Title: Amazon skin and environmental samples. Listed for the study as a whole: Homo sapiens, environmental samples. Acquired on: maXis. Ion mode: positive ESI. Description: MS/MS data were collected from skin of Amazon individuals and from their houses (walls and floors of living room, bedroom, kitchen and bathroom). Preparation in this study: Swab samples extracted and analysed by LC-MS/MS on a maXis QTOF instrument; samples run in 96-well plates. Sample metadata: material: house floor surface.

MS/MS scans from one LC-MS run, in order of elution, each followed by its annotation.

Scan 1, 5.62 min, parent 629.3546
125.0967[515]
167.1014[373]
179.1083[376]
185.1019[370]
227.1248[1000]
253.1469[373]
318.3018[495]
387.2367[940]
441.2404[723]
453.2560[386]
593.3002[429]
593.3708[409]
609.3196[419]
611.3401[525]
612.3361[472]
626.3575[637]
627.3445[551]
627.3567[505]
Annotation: C29H48ClF2N8O3+ fits the precursor and fragments; [M+H]+ of C29H47ClF2N8O3. Structure not assigned.
Fragment ions: 125.0967 = C8H13O+; 179.1083 = C8H16FO3+; 593.3708 = C29H47F2N8O3+; 611.3401 = C29H46ClF2N8O2+

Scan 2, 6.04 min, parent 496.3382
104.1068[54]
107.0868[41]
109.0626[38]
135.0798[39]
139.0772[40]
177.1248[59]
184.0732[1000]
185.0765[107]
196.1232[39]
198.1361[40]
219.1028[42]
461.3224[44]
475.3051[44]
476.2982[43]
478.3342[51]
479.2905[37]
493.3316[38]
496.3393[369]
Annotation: Fragments are those of a lysophosphatidylcholine. Mass fits LPC 16:0, C24H50NO7P, as [M+H]+. Branching and the place of the chain on the backbone are not determined.
Fragment ions: 104.1068 = C5H14NO+; 184.0732 = C5H15NO4P+; 219.1028 = C13H15O3+; 496.3393 = C24H51NO7P+ (precursor)

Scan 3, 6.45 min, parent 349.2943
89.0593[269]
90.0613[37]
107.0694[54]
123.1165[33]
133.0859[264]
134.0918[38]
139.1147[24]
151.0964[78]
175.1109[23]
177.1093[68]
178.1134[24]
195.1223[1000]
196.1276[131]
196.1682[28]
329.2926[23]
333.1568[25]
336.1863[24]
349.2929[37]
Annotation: Likely formula C19H40O5 ([M+H]+, ion C19H41O5+). Confidence 0.94.
Fragment ions: 107.0694 = C4H11O3+; 151.0964 = C6H15O4+; 195.1223 = C8H19O5+; 349.2929 = C19H41O5+ (precursor)
Candidates for C19H40O5 [M+H]+, with the chance of each: 2-[2-[2-(2-undecoxyethoxy)ethoxy]ethoxy]ethanol, CCCCCCCCCCCOCCOCCOCCOCCO: 7%; 2-[2-[2-(2-undecan-2-yloxyethoxy)ethoxy]ethoxy]ethanol, CCCCCCCCCC(C)OCCOCCOCCOCCO: 6%; none of these: 87%

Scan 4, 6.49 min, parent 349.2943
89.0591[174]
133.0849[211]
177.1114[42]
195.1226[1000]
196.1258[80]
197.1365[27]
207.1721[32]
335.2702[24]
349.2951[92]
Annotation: Likely formula C19H40O5 ([M+H]+, ion C19H41O5+). Confidence 0.95.
Fragment ions: 195.1226 = C8H19O5+; 349.2951 = C19H41O5+ (precursor)
Candidates for C19H40O5 [M+H]+, with the chance of each: 2-[2-[2-(2-undecoxyethoxy)ethoxy]ethoxy]ethanol, CCCCCCCCCCCOCCOCCOCCOCCO: 7%; 2-[2-[2-(2-undecan-2-yloxyethoxy)ethoxy]ethoxy]ethanol, CCCCCCCCCC(C)OCCOCCOCCOCCO: 6%; none of these: 87%

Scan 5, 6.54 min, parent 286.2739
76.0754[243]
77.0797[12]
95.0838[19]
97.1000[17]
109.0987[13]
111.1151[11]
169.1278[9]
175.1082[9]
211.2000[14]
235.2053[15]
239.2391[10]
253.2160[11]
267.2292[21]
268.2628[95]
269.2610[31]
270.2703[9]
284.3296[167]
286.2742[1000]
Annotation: Likely formula C17H35NO2 ([M+H]+, ion C17H36NO2+). Confidence 0.98.
Fragment ions: 76.0754 = C3H10NO+; 268.2628 = C17H34NO+; 286.2742 = C17H36NO2+ (precursor)
Candidates for C17H35NO2 [M+H]+, with the chance of each: N-(2-hydroxypropyl)tetradecanamide, CCCCCCCCCCCCCC(=O)NCC(C)O: 38%; none of these: 62%

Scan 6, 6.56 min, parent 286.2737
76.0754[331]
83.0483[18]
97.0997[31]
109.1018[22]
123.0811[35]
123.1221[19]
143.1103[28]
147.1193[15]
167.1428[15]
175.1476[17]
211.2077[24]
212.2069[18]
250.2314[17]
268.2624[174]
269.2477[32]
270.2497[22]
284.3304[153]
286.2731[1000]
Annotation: Likely formula C17H35NO2 ([M+H]+, ion C17H36NO2+). Confidence 0.98.
Fragment ions: 76.0754 = C3H10NO+; 83.0483 = C5H7O+; 109.1018 = C8H13+; 123.0811 = C8H11O+; 268.2624 = C17H34NO+; 269.2477 = C17H33O2+; 286.2731 = C17H36NO2+ (precursor)
Candidates for C17H35NO2 [M+H]+, with the chance of each: N-(2-hydroxypropyl)tetradecanamide, CCCCCCCCCCCCCC(=O)NCC(C)O: 38%; none of these: 62%

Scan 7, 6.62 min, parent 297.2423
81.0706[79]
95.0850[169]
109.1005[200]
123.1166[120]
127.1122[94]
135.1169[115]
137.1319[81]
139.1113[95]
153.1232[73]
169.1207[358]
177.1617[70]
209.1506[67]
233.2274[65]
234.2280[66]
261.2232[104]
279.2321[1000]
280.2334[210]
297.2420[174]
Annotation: Ion formula C18H33O3+; adduct and structure open. Confidence 1.00.
Fragment ions: 81.0706 = C6H9+; 95.0850 = C7H11+; 109.1005 = C8H13+; 123.1166 = C9H15+; 127.1122 = C8H15O+; 135.1169 = C10H15+; 137.1319 = C10H17+; 139.1113 = C9H15O+; 233.2274 = C17H29+; 279.2321 = C18H31O2+; 297.2420 = C18H33O3+ (precursor)

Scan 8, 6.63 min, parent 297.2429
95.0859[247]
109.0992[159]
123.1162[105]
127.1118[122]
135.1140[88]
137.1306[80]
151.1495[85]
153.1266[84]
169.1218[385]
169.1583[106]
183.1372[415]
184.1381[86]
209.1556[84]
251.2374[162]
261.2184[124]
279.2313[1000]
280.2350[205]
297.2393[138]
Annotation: Ion formula C18H33O3+; adduct and structure open. Confidence 1.00.
Fragment ions: 95.0859 = C7H11+; 123.1162 = C9H15+; 127.1118 = C8H15O+; 153.1266 = C10H17O+; 169.1218 = C10H17O2+; 169.1583 = C11H21O+; 183.1372 = C11H19O2+; 251.2374 = C17H31O+; 279.2313 = C18H31O2+; 297.2393 = C18H33O3+ (precursor)
